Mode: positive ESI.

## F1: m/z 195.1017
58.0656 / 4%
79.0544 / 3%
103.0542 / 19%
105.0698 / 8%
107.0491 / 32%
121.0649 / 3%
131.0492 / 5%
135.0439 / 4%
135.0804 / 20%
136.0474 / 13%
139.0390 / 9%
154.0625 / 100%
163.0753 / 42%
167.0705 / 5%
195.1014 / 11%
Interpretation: [M+H]+ of 4-Allyl-2,6-dimethoxyphenol (C11H14O3); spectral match. C=CCc1cc(OC)c(O)c(OC)c1. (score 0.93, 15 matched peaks). Retention 204 s.
Fragment ions: m/z 195.1014 precursor; m/z 167.0705 C9H11O3+; m/z 163.0753 C10H11O2+; m/z 154.0625 C8H10O3+•; m/z 139.0390 C7H7O3+; m/z 135.0804 C9H11O+; m/z 135.0439 C8H7O2+; m/z 131.0492 C9H7O+; m/z 121.0649 C8H9O+; m/z 107.0491 C7H7O+ hydroxybenzyl; m/z 105.0698 C8H9+; m/z 103.0542 C8H7+; m/z 79.0544 C6H7+

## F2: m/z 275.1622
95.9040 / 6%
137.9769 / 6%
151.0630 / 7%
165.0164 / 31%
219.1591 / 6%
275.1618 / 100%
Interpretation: Unassigned. Retention 211 s.

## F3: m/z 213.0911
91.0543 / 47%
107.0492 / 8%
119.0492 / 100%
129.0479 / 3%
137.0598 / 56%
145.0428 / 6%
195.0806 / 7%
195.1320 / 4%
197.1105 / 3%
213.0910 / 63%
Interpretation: Composition C14H13O2+; not identified further. Retention 219 s.
Fragment ions: m/z 213.0910 precursor; m/z 195.0806 C14H11O+; m/z 137.0598 C8H9O2+; m/z 119.0492 C8H7O+; m/z 107.0492 C7H7O+; m/z 91.0543 C7H7+

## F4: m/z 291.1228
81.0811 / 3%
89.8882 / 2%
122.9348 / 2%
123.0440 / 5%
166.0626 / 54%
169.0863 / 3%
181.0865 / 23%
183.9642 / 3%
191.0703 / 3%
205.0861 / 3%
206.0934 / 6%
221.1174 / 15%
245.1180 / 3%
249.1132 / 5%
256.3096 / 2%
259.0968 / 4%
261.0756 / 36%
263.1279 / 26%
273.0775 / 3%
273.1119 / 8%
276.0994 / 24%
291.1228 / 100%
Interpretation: Composition C16H19O5+; not identified further. Retention 223 s.
Possible structures for C16H18O5 [M+H]+ (probability): COc1cc(OC)c(OC)cc1C=CC1(C)C=CC(=O)O1: 0.14; COc1ccc(C=CC2(C)C=CC(=O)O2)c(OC)c1OC: 0.10; COc1cc(OC)c(C=CC2(C)C=CC(=O)O2)c(OC)c1: 0.06; COc1cc(C=CC2CC(=O)C=CO2)cc(OC)c1OC: 0.05; COc1cc(OC)c(OC)cc1C=CC1CC=CC(=O)O1: 0.04; other: 0.61
Fragment ions: m/z 291.1228 precursor; m/z 276.0994 C15H16O5+•; m/z 273.1119 C16H17O4+; m/z 263.1279 C15H19O4+; m/z 261.0756 C14H13O5+; m/z 259.0968 C15H15O4+; m/z 245.1180 C15H17O3+; m/z 221.1174 C13H17O3+; m/z 206.0934 C12H14O3+•; m/z 205.0861 C12H13O3+; m/z 191.0703 C11H11O3+; m/z 181.0865 C10H13O3+; m/z 169.0863 C9H13O3+; m/z 166.0626 C9H10O3+•; m/z 123.0440 C7H7O2+

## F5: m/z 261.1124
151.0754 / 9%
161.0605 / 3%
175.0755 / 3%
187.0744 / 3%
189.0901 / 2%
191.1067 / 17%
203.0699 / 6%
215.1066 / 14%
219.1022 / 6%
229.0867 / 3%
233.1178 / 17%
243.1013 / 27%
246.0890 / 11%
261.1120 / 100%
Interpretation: Composition C15H17O4+; not identified further. Retention 232 s.
Fragment ions: m/z 261.1120 precursor; m/z 246.0890 C14H14O4+•; m/z 243.1013 C15H15O3+; m/z 233.1178 C14H17O3+; m/z 229.0867 C14H13O3+; m/z 219.1022 C13H15O3+; m/z 215.1066 C14H15O2+; m/z 203.0699 C12H11O3+; m/z 191.1067 C12H15O2+; m/z 189.0901 C12H13O2+; m/z 187.0744 C12H11O2+; m/z 175.0755 C11H11O2+; m/z 161.0605 C10H9O2+; m/z 151.0754 C9H11O2+

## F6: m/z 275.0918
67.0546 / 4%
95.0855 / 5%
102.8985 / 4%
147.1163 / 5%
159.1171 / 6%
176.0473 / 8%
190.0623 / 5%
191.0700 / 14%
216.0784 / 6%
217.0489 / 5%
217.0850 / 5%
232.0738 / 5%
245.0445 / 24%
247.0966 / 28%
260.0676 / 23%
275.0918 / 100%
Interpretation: Composition C15H15O5+; not identified further. Retention 235 s.
Fragment ions: m/z 275.0918 precursor; m/z 260.0676 C14H12O5+•; m/z 247.0966 C14H15O4+; m/z 245.0445 C13H9O5+; m/z 232.0738 C13H12O4+•; m/z 217.0489 C12H9O4+; m/z 216.0784 C13H12O3+•; m/z 191.0700 C11H11O3+; m/z 190.0623 C11H10O3+•; m/z 176.0473 C10H8O3+•; m/z 159.1171 C12H15+; m/z 95.0855 C7H11+; m/z 67.0546 C5H7+

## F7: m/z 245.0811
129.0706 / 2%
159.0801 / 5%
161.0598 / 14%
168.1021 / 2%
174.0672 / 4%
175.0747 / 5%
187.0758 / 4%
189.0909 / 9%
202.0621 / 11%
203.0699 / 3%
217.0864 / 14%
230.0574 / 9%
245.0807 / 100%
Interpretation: Composition C14H13O4+; not identified further. Retention 243 s.
Fragment ions: m/z 245.0807 precursor; m/z 230.0574 C13H10O4+•; m/z 217.0864 C13H13O3+; m/z 203.0699 C12H11O3+; m/z 202.0621 C12H10O3+•; m/z 189.0909 C12H13O2+; m/z 187.0758 C12H11O2+; m/z 175.0747 C11H11O2+; m/z 174.0672 C11H10O2+•; m/z 161.0598 C10H9O2+; m/z 159.0801 C11H11O+; m/z 129.0706 C10H9+

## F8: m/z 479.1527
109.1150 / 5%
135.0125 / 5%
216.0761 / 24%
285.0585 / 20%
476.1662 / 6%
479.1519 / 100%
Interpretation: Composition C21H28NaO11+; not identified further. Retention 246 s.
Fragment ions: m/z 479.1519 precursor; m/z 285.0585 C10H14NaO8+; m/z 216.0761 C11H13NaO3+•

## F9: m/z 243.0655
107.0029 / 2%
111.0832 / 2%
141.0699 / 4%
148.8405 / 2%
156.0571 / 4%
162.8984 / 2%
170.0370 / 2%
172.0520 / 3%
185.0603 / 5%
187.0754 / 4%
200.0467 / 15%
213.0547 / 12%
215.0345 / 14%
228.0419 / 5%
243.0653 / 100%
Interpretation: Composition C14H11O4+; not identified further. Retention 247 s.
Fragment ions: m/z 243.0653 precursor; m/z 228.0419 C13H8O4+•; m/z 215.0345 C12H7O4+; m/z 213.0547 C13H9O3+; m/z 200.0467 C12H8O3+•; m/z 187.0754 C12H11O2+; m/z 185.0603 C12H9O2+; m/z 172.0520 C11H8O2+•; m/z 170.0370 C11H6O2+•; m/z 156.0571 C11H8O+•; m/z 141.0699 C11H9+

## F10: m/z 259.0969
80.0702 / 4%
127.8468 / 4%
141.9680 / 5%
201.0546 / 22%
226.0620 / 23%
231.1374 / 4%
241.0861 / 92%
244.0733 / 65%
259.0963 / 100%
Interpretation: C15H15O4+; most likely C15H14O4 as [M+H]+. No structure assigned. Retention 250 s.
Possible structures for C15H14O4 [M+H]+ (probability): Cc1cc(=O)c2cc3cc(C(C)(C)O)oc3cc2o1 (in silico): 0.06; 6-acetyl-5-methoxy-2,7-dimethylnaphthalene-1,4-dione, COc1c(C(C)=O)c(C)cc2c1C(=O)C=C(C)C2=O: 0.06; Isorhapontigenin, COc1cc(C=Cc2cc(O)cc(O)c2)ccc1O: 0.04; other: 0.84
Fragment ions: m/z 259.0963 precursor; m/z 244.0733 C14H12O4+•; m/z 241.0861 C15H13O3+; m/z 226.0620 C14H10O3+•; m/z 201.0546 C12H9O3+

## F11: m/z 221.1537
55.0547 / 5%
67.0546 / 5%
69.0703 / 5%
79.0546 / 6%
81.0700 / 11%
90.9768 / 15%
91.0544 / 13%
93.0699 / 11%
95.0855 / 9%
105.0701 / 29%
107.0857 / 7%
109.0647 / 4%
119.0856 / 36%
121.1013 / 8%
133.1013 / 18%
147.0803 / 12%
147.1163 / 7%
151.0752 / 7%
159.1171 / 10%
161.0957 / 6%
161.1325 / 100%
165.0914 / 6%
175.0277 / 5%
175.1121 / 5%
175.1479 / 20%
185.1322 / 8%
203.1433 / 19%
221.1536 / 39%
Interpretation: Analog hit: Dihydrojasmonic Acid | CCCCCC1C(=O)CCC1CC(=O)O | [M+H-H2O]+ | delta +26.0157 | +C2H2. That gives C14H21O2+. Suggests C2H2 more (two carbons and a double bond). The scaffold is a hypothesis. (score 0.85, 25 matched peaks). Retention 269 s.
Fragment ions: m/z 221.1536 precursor; m/z 203.1433 C14H19O+; m/z 185.1322 C14H17+; m/z 175.1479 C13H19+; m/z 165.0914 C10H13O2+; m/z 161.1325 C12H17+; m/z 161.0957 C11H13O+; m/z 159.1171 C12H15+; m/z 151.0752 C9H11O2+; m/z 147.1163 C11H15+; m/z 147.0803 C10H11O+; m/z 133.1013 C10H13+; m/z 121.1013 C9H13+; m/z 119.0856 C9H11+; m/z 109.0647 C7H9O+; m/z 107.0857 C8H11+; m/z 105.0701 C8H9+; m/z 95.0855 C7H11+; m/z 93.0699 C7H9+; m/z 91.0544 C7H7+; m/z 81.0700 C6H9+; m/z 79.0546 C6H7+; m/z 69.0703 C5H9+; m/z 67.0546 C5H7+; m/z 55.0547 C4H7+

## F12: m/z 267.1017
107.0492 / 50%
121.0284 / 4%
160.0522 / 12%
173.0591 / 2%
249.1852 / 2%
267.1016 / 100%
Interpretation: Composition C17H15O3+; not identified further. Likely class: Benzopyrans. Retention 275 s.
Fragment ions: m/z 267.1016 precursor; m/z 173.0591 C11H9O2+; m/z 160.0522 C10H8O2+•; m/z 121.0284 C7H5O2+; m/z 107.0492 C7H7O+

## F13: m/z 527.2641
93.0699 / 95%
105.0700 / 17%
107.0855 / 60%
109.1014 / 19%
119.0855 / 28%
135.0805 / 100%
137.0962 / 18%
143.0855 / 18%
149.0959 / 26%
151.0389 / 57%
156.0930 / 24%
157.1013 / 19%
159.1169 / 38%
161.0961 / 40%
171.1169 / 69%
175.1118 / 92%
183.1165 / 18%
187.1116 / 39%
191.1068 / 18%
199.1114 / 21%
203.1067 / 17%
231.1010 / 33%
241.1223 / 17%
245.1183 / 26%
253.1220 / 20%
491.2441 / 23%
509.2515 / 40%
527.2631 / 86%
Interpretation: Composition C30H39O8+; not identified further. Retention 284 s.
Fragment ions: m/z 527.2631 precursor; m/z 491.2441 C30H35O6+; m/z 253.1220 C17H17O2+; m/z 241.1223 C16H17O2+; m/z 231.1010 C14H15O3+; m/z 203.1067 C13H15O2+; m/z 199.1114 C14H15O+; m/z 191.1068 C12H15O2+; m/z 187.1116 C13H15O+; m/z 183.1165 C14H15+; m/z 175.1118 C12H15O+; m/z 171.1169 C13H15+; m/z 161.0961 C11H13O+; m/z 159.1169 C12H15+; m/z 157.1013 C12H13+; m/z 156.0930 C12H12+•; m/z 151.0389 C8H7O3+; m/z 149.0959 C10H13O+; m/z 143.0855 C11H11+; m/z 137.0962 C9H13O+; m/z 135.0805 C9H11O+; m/z 119.0855 C9H11+; m/z 109.1014 C8H13+; m/z 107.0855 C8H11+; m/z 105.0700 C8H9+; m/z 93.0699 C7H9+

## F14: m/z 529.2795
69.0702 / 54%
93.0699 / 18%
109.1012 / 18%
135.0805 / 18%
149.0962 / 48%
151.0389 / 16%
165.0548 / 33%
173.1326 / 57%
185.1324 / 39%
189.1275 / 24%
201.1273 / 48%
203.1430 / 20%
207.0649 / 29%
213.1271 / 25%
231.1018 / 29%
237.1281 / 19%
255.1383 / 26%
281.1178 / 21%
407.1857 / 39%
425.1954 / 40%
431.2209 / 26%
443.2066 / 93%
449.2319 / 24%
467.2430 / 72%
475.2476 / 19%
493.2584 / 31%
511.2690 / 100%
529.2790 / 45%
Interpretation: Composition C30H41O8+; not identified further. Retention 296 s.
Fragment ions: m/z 529.2790 precursor; m/z 511.2690 C30H39O7+; m/z 493.2584 C30H37O6+; m/z 475.2476 C30H35O5+; m/z 467.2430 C28H35O6+; m/z 449.2319 C28H33O5+; m/z 443.2066 C25H31O7+; m/z 431.2209 C28H31O4+; m/z 425.1954 C25H29O6+; m/z 281.1178 C18H17O3+; m/z 255.1383 C17H19O2+; m/z 237.1281 C17H17O+; m/z 231.1018 C14H15O3+; m/z 213.1271 C15H17O+; m/z 207.0649 C11H11O4+; m/z 203.1430 C14H19O+; m/z 201.1273 C14H17O+; m/z 189.1275 C13H17O+; m/z 185.1324 C14H17+; m/z 173.1326 C13H17+; m/z 165.0548 C9H9O3+; m/z 151.0389 C8H7O3+; m/z 149.0962 C10H13O+; m/z 135.0805 C9H11O+; m/z 109.1012 C8H13+; m/z 93.0699 C7H9+; m/z 69.0702 C5H9+

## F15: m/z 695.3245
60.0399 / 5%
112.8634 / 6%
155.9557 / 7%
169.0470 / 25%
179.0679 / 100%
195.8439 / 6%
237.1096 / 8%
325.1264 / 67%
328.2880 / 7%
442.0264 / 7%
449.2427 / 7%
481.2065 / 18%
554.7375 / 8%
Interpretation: Unassigned. Retention 323 s.

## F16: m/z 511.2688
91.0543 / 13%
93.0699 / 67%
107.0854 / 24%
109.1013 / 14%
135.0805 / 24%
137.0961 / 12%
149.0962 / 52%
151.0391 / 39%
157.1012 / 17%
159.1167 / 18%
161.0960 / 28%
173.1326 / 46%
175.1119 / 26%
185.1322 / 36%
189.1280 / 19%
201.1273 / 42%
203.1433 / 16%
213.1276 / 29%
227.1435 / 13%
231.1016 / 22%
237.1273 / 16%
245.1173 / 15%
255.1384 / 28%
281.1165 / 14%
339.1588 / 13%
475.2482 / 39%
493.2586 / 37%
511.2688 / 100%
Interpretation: Ion formula probably C30H39O7+. Retention 348 s.
Fragment ions: m/z 511.2688 precursor; m/z 493.2586 C30H37O6+; m/z 475.2482 C30H35O5+; m/z 339.1588 C21H23O4+; m/z 281.1165 C18H17O3+; m/z 255.1384 C17H19O2+; m/z 245.1173 C15H17O3+; m/z 237.1273 C17H17O+; m/z 231.1016 C14H15O3+; m/z 227.1435 C16H19O+; m/z 213.1276 C15H17O+; m/z 203.1433 C14H19O+; m/z 201.1273 C14H17O+; m/z 189.1280 C13H17O+; m/z 185.1322 C14H17+; m/z 175.1119 C12H15O+; m/z 173.1326 C13H17+; m/z 161.0960 C11H13O+; m/z 159.1167 C12H15+; m/z 157.1012 C12H13+; m/z 151.0391 C8H7O3+; m/z 149.0962 C10H13O+; m/z 137.0961 C9H13O+; m/z 135.0805 C9H11O+; m/z 109.1013 C8H13+; m/z 107.0854 C8H11+; m/z 93.0699 C7H9+; m/z 91.0543 C7H7+

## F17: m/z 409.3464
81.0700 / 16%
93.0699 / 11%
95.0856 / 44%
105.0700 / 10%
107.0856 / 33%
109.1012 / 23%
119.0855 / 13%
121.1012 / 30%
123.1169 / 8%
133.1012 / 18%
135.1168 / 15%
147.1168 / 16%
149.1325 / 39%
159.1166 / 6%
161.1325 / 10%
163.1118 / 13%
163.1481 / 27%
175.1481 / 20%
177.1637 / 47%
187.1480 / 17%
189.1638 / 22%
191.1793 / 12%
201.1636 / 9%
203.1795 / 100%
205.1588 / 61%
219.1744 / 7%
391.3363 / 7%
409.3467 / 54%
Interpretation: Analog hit: Katonic acid | CC1(C(=O)O)CCC2(C)CCC3(C)C(=CCC4C5(C)CCC(O)C(C)(C)C5CCC43C)C2C1 | [M+H-H2O]+ | delta -30.0106 | -CH2O. Ion formula C29H45O+. The formula is firmer than the structure. Retention 391 s.
Fragment ions: m/z 409.3467 precursor; m/z 219.1744 C15H23O+; m/z 205.1588 C14H21O+; m/z 203.1795 C15H23+; m/z 201.1636 C15H21+; m/z 191.1793 C14H23+; m/z 189.1638 C14H21+; m/z 187.1480 C14H19+; m/z 177.1637 C13H21+; m/z 175.1481 C13H19+; m/z 163.1481 C12H19+; m/z 161.1325 C12H17+; m/z 159.1166 C12H15+; m/z 149.1325 C11H17+; m/z 147.1168 C11H15+; m/z 135.1168 C10H15+; m/z 133.1012 C10H13+; m/z 123.1169 C9H15+; m/z 121.1012 C9H13+; m/z 119.0855 C9H11+; m/z 109.1012 C8H13+; m/z 107.0856 C8H11+; m/z 105.0700 C8H9+; m/z 95.0856 C7H11+; m/z 93.0699 C7H9+; m/z 81.0700 C6H9+

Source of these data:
Source given for the study: environmental samples
MS platform: Q Exactive
Preparation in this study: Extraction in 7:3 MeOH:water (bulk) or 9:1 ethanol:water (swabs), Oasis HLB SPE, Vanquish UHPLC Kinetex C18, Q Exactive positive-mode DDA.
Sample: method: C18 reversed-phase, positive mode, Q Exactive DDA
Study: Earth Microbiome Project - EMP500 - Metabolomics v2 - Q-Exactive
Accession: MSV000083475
